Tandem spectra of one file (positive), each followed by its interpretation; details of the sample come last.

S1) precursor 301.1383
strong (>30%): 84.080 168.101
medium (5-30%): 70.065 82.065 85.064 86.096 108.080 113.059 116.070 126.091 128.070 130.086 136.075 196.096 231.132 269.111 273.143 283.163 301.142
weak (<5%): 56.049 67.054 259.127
Composition C13H21N2O6+; not identified further. This ion alone may not settle the call. Elutes at 212 s.
Fragment ions: 56.049 = C3H6N+ | 67.054 = C5H7+ | 70.065 = C4H8N+ | 82.065 = C5H8N+ | 84.080 = C5H10N+ | 85.064 = C5H9O+ | 86.096 = C5H12N+ | 108.080 = C7H10N+ | 113.059 = C6H9O2+ | 116.070 = C5H10NO2+ | 126.091 = C7H12NO+ | 128.070 = C6H10NO2+ | 130.086 = C6H12NO2+ | 136.075 = C8H10NO+ | 168.101 = C9H14NO2+ | 196.096 = C10H14NO3+ | 231.132 = C10H19N2O4+ loss of C3H2O2 | 259.127 = C11H19N2O5+ loss of C2H2O | 269.111 = C12H17N2O5+ loss of CH4O | 273.143 = C12H21N2O5+ loss of CO

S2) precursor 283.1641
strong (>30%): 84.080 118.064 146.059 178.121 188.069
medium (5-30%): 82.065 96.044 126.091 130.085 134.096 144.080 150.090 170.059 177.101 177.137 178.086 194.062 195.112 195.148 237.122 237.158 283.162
Ion C14H23N2O4+, likely [M+H]+ of C14H22N2O4; structure open. Elutes at 217 s.
Chance of each structure for C14H22N2O4 [M+H]+: C#CCCCC(=O)NCCCCC(NC(C)=O)C(=O)O (in silico) (0.12) | CC(=O)NC(CCCCN1CCC=C(C=O)C1)C(=O)O (0.03) | something else (0.85)
Fragment ions: 82.065 = C5H8N+ | 84.080 = C5H10N+ | 96.044 = C5H6NO+ | 118.064 = C8H8N+ | 126.091 = C7H12NO+ | 130.085 = C6H12NO2+ | 134.096 = C9H12N+ | 144.080 = C10H10N+ | 146.059 = C9H8NO+ | 150.090 = C9H12NO+ | 170.059 = C11H8NO+ | 177.101 = C10H13N2O+ | 177.137 = C11H17N2+ | 178.086 = C10H12NO2+ | 178.121 = C11H16NO+ | 188.069 = C11H10NO2+ loss of C3H13NO2 | 195.112 = C10H15N2O2+ loss of C4H8O2 | 195.148 = C11H19N2O+ loss of C3H4O3 | 237.122 = C12H17N2O3+ loss of C2H6O | 237.158 = C13H21N2O2+ loss of CH2O2 | 283.162 = C14H23N2O4+ (precursor)

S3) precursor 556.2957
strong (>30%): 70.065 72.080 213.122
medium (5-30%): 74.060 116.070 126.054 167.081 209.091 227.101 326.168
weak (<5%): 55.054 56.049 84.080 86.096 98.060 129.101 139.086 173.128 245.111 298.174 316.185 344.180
Ion C25H42N5O9+, likely [M+H]+ of C25H41N5O9; structure open. Class: Polypeptides. Elutes at 217 s.
Chance of each structure for C25H41N5O9 [M+H]+: CC(=O)NC(C(=O)NC(C(=O)NC(C(=O)N1CCCC1C(=O)N1CCCC1C(=O)O)C(C)C)C(C)O)C(C)O (in silico) (0.20) | something else (0.80)
Fragment ions: 70.065 = C4H8N+ | 72.080 = C4H10N+ | 74.060 = C3H8NO+ | 84.080 = C5H10N+ | 116.070 = C5H10NO2+ | 126.054 = C6H8NO2+ | 167.081 = C8H11N2O2+ | 209.091 = C10H13N2O3+ | 213.122 = C10H17N2O3+ | 227.101 = C10H15N2O4+ | 326.168 = C15H24N3O5+ | 344.180 = C15H26N3O6+

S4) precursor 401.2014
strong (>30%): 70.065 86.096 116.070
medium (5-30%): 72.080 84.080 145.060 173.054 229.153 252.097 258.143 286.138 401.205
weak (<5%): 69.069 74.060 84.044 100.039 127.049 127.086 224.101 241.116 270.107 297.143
Ion C17H29N4O7+, likely [M+H]+ of C17H28N4O7; structure open. Elutes at 215 s.
Fragment ions: 70.065 = C4H8N+ | 72.080 = C4H10N+ | 84.080 = C5H10N+ | 86.096 = C5H12N+ | 116.070 = C5H10NO2+ | 145.060 = C5H9N2O3+ | 173.054 = C6H9N2O4+ | 229.153 = C11H21N2O3+ | 252.097 = C11H14N3O4+ | 258.143 = C11H20N3O4+ | 286.138 = C12H20N3O5+ | 401.205 = C17H29N4O7+ (precursor)

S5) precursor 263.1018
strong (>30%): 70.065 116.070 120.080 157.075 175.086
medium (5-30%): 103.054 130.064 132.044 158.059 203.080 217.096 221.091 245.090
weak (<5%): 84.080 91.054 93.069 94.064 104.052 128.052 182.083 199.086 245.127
Composition C13H15N2O4+; not identified further. Elutes at 217 s.
Fragment ions: 70.065 = C4H8N+ | 103.054 = C8H7+ | 116.070 = C5H10NO2+ | 120.080 = C8H10N+ | 130.064 = C9H8N+ | 132.044 = C8H6NO+ | 157.075 = C10H9N2+ | 158.059 = C10H8NO+ | 175.086 = C10H11N2O+ loss of C3H4O3 | 203.080 = C11H11N2O2+ loss of C2H4O2 | 217.096 = C12H13N2O2+ loss of CH2O2 | 221.091 = C11H13N2O3+ loss of C2H2O | 245.090 = C13H13N2O3+ loss of H2O

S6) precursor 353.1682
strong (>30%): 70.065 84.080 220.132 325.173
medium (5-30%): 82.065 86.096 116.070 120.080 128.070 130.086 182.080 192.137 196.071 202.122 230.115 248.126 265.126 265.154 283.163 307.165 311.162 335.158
Best ion formula, uncertain: C17H25N2O6+. Elutes at 220 s.
Fragment ions: 70.065 = C4H8N+ | 82.065 = C5H8N+ | 84.080 = C5H10N+ | 86.096 = C5H12N+ | 116.070 = C5H10NO2+ | 120.080 = C8H10N+ | 128.070 = C6H10NO2+ | 130.086 = C6H12NO2+ | 182.080 = C9H12NO3+ | 192.137 = C12H18NO+ | 196.071 = C10H12O4+• | 202.122 = C13H16NO+ | 220.132 = C13H18NO2+ | 248.126 = C14H18NO3+ | 265.154 = C14H21N2O3+ loss of C3H4O3 | 283.163 = C14H23N2O4+ loss of C3H2O2 | 325.173 = C16H25N2O5+ loss of CO | 335.158 = C17H23N2O5+ loss of H2O

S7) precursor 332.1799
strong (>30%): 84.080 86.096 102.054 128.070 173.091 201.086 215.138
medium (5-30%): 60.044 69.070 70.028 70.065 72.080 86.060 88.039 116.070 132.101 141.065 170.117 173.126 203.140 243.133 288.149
Ion C14H26N3O6+, likely [M+H]+ of C14H25N3O6; structure open. Elutes at 213 s.
Fragment ions: 60.044 = C2H6NO+ | 69.070 = C5H9+ | 70.028 = C3H4NO+ | 70.065 = C4H8N+ | 72.080 = C4H10N+ | 84.080 = C5H10N+ | 86.060 = C4H8NO+ | 86.096 = C5H12N+ | 88.039 = C3H6NO2+ | 102.054 = C4H8NO2+ | 116.070 = C5H10NO2+ | 128.070 = C6H10NO2+ | 132.101 = C6H14NO2+ | 141.065 = C6H9N2O2+ | 170.117 = C9H16NO2+ | 173.091 = C7H13N2O3+ | 201.086 = C8H13N2O4+ | 203.140 = C12H17N3+• | 215.138 = C10H19N2O3+ | 243.133 = C11H19N2O4+ loss of C3H7NO2

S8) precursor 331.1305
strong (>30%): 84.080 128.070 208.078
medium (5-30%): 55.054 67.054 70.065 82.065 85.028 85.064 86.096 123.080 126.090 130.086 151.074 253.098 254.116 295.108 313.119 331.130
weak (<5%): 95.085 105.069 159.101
Composition C14H23N2O5S+; not identified further. Elutes at 214 s.
Fragment ions: 55.054 = C4H7+ | 67.054 = C5H7+ | 70.065 = C4H8N+ | 82.065 = C5H8N+ | 84.080 = C5H10N+ | 85.028 = C4H5O2+ | 85.064 = C5H9O+ | 86.096 = C5H12N+ | 95.085 = C7H11+ | 105.069 = C8H9+ | 123.080 = C8H11O+ | 126.090 = C7H12NO+ | 128.070 = C6H10NO2+ | 130.086 = C6H12NO2+ | 151.074 = C9H11O2+ | 159.101 = C8H15O3+ | 208.078 = C11H14NOS+ | 295.108 = C14H19N2O3S+ loss of 2 H2O | 313.119 = C14H21N2O4S+ loss of H2O | 331.130 = C14H23N2O5S+ (precursor)

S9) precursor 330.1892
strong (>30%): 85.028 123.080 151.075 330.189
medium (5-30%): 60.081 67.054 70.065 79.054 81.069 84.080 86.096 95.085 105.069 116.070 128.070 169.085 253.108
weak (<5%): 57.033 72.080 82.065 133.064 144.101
Level 3: CAR 9:2;O2 | C16H27NO6 | [M+H]+. Elutes at 216 s.
Fragment ions: 57.033 = C3H5O+ | 60.081 = C3H10N+ | 67.054 = C5H7+ | 70.065 = C4H8N+ | 79.054 = C6H7+ | 81.069 = C6H9+ | 82.065 = C5H8N+ | 84.080 = C5H10N+ | 85.028 = C4H5O2+ | 86.096 = C5H12N+ | 95.085 = C7H11+ | 105.069 = C8H9+ | 116.070 = C5H10NO2+ | 123.080 = C8H11O+ | 128.070 = C6H10NO2+ | 151.075 = C9H11O2+ | 169.085 = C9H13O3+ | 330.189 = C16H28NO6+ (precursor)

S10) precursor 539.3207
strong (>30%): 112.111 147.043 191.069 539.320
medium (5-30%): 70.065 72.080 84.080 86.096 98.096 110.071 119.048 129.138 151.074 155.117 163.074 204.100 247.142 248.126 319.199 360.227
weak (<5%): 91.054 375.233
Ion C30H43N4O5+, likely [M+H]+ of C30H42N4O5; structure open. Elutes at 215 s.
Fragment ions: 70.065 = C4H8N+ | 72.080 = C4H10N+ | 84.080 = C5H10N+ | 86.096 = C5H12N+ | 91.054 = C7H7+ | 98.096 = C6H12N+ | 110.071 = C5H8N3+ | 112.111 = C7H14N+ | 119.048 = C8H7O+ | 129.138 = C7H17N2+ | 147.043 = C9H7O2+ | 151.074 = C9H11O2+ | 155.117 = C8H15N2O+ | 163.074 = C10H11O2+ | 191.069 = C11H11O3+ | 204.100 = C12H14NO2+ | 247.142 = C14H19N2O2+ | 248.126 = C14H18NO3+ | 319.199 = C18H27N2O3+ | 539.320 = C30H43N4O5+ (precursor)

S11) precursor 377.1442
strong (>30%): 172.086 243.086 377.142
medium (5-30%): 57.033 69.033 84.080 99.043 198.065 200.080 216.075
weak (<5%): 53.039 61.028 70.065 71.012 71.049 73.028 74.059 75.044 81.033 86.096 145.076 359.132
Riboflavin, C17H20N4O6, [M+H]+, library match (level 2). SMILES Cc1cc2nc3c(=O)[nH]c(=O)nc-3n(CC(O)C(O)C(O)CO)c2cc1C. Elutes at 218 s.
Fragment ions: 53.039 = C4H5+ | 57.033 = C3H5O+ | 61.028 = C2H5O2+ | 69.033 = C4H5O+ | 71.012 = C3H3O2+ | 71.049 = C4H7O+ | 73.028 = C3H5O2+ | 75.044 = C3H7O2+ | 81.033 = C5H5O+ | 99.043 = C5H7O2+ | 172.086 = C10H10N3+ | 198.065 = C11H8N3O+ | 200.080 = C11H10N3O+ | 216.075 = C11H10N3O2+ | 243.086 = C12H11N4O2+ (piece *n1c2nc(=O)[nH]c(=O)c-2nc2cc(C)c(C)cc21) | 359.132 = C17H19N4O5+ loss of H2O | 377.142 = C17H21N4O6+ (precursor)

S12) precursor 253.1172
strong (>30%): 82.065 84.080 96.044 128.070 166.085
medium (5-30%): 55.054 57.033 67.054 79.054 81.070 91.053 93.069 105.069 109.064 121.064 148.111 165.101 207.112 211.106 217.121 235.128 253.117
Composition C12H17N2O4+; not identified further. Elutes at 220 s.
Fragment ions: 55.054 = C4H7+ | 57.033 = C3H5O+ | 67.054 = C5H7+ | 79.054 = C6H7+ | 81.070 = C6H9+ | 82.065 = C5H8N+ | 84.080 = C5H10N+ | 91.053 = C7H7+ | 93.069 = C7H9+ | 96.044 = C5H6NO+ | 105.069 = C8H9+ | 109.064 = C7H9O+ | 121.064 = C8H9O+ | 128.070 = C6H10NO2+ | 148.111 = C10H14N+ | 165.101 = C9H13N2O+ loss of C3H4O3 | 166.085 = C9H12NO2+ loss of C3H5NO2 | 207.112 = C11H15N2O2+ loss of CH2O2 | 211.106 = C10H15N2O3+ loss of C2H2O | 253.117 = C12H17N2O4+ (precursor)

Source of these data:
Organism or sample type: Mus musculus
Mass spectrometer: Q Exactive
This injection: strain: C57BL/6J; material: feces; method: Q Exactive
Project: Hyperglycemic Gut Antibiotic Resilience
MassIVE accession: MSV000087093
